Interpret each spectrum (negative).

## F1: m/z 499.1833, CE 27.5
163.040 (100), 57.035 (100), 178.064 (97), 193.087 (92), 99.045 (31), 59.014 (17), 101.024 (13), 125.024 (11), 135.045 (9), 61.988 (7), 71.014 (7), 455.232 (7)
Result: C23H31O12-; most likely C23H32O12 as [M-H]-. No structure assigned.
Fragment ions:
57.035 C3H5O-
59.014 C2H3O2-
71.014 C3H3O2-
99.045 C5H7O2-
101.024 C4H5O3-
125.024 C6H5O3-
135.045 C8H7O2-
163.040 C9H7O3-
178.064 C10H10O3-•
193.087 C11H13O3-
Candidates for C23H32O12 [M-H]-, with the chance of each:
C=CCc1cc(OC)c(OC2OC(COC(=O)CC(C)(O)CC(=O)O)C(O)C(O)C2O)c(OC)c1 (in silico), p=0.14
none of these, p=0.86

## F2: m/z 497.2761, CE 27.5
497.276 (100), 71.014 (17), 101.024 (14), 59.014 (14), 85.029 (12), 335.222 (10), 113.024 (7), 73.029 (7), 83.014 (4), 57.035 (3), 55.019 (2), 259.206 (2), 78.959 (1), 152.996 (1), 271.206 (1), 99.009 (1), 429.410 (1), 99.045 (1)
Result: C26H41O9-; most likely C26H42O9 as [M-H]-. No structure assigned. Likely class: Prenol lipids.
Fragment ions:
55.019 C3H3O-
57.035 C3H5O-
59.014 C2H3O2-
71.014 C3H3O2-
73.029 C3H5O2-
83.014 C4H3O2-
85.029 C4H5O2-
99.009 C4H3O3-
99.045 C5H7O2-
101.024 C4H5O3-
113.024 C5H5O3-
259.206 C18H27O-
271.206 C19H27O-
335.222 C20H31O4-
497.276 C26H41O9- (precursor)

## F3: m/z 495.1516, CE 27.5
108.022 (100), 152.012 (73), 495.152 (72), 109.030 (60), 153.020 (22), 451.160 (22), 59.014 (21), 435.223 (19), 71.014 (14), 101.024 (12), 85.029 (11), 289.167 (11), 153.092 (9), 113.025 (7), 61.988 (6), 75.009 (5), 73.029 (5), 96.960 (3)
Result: C23H27O12-; most likely C23H28O12 as [M-H]-. No structure assigned.
Fragment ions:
59.014 C2H3O2-
71.014 C3H3O2-
73.029 C3H5O2-
75.009 C2H3O3-
85.029 C4H5O2-
101.024 C4H5O3-
108.022 C6H4O2-•
109.030 C6H5O2-
113.025 C5H5O3-
152.012 C7H4O4-•
153.020 C7H5O4-
153.092 C9H13O2-
451.160 C22H27O10-
495.152 C23H27O12- (precursor)

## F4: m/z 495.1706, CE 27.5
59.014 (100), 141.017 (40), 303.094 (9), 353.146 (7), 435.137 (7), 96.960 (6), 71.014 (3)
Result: Unknown.

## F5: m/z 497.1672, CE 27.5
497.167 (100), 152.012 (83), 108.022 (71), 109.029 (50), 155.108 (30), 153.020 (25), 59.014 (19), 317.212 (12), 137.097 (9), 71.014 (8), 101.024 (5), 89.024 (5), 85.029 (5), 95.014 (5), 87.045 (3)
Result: C23H29O12-; most likely C23H30O12 as [M-H]-. No structure assigned.
Fragment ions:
59.014 C2H3O2-
71.014 C3H3O2-
85.029 C4H5O2-
89.024 C3H5O3-
95.014 C5H3O2-
101.024 C4H5O3-
108.022 C6H4O2-•
109.029 C6H5O2-
137.097 C9H13O-
152.012 C7H4O4-•
153.020 C7H5O4-
155.108 C9H15O2-
497.167 C23H29O12- (precursor)

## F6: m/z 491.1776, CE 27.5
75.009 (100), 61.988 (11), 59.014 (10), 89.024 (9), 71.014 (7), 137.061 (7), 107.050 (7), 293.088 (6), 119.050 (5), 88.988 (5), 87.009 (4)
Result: Composition C21H31O13-; not identified further.
Fragment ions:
59.014 C2H3O2-
71.014 C3H3O2-
75.009 C2H3O3-
88.988 C2HO4-
89.024 C3H5O3-
107.050 C7H7O-
119.050 C8H7O-
137.061 C8H9O2-
293.088 C11H17O9-

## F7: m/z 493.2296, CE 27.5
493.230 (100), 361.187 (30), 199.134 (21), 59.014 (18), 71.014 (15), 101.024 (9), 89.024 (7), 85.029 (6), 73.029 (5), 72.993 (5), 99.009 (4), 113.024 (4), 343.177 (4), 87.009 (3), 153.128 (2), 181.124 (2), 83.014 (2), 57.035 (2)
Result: C22H37O12-; most likely C22H38O12 as [M-H]-. No structure assigned.
Fragment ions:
57.035 C3H5O-
59.014 C2H3O2-
71.014 C3H3O2-
72.993 C2HO3-
73.029 C3H5O2-
83.014 C4H3O2-
85.029 C4H5O2-
87.009 C3H3O3-
89.024 C3H5O3-
99.009 C4H3O3-
101.024 C4H5O3-
113.024 C5H5O3-
153.128 C10H17O-
181.124 C11H17O2-
199.134 C11H19O3-
343.177 C17H27O7-
361.187 C17H29O8-
493.230 C22H37O12- (precursor)

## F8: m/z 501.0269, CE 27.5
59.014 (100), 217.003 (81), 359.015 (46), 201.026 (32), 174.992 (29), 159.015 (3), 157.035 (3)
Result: Unknown.

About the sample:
Species named by the depositors: Manihot esculenta
Mass spectrometer: Q Exactive
Project: Reference metabolome of Manihot esculenta, several tissues, redundant spectra removed
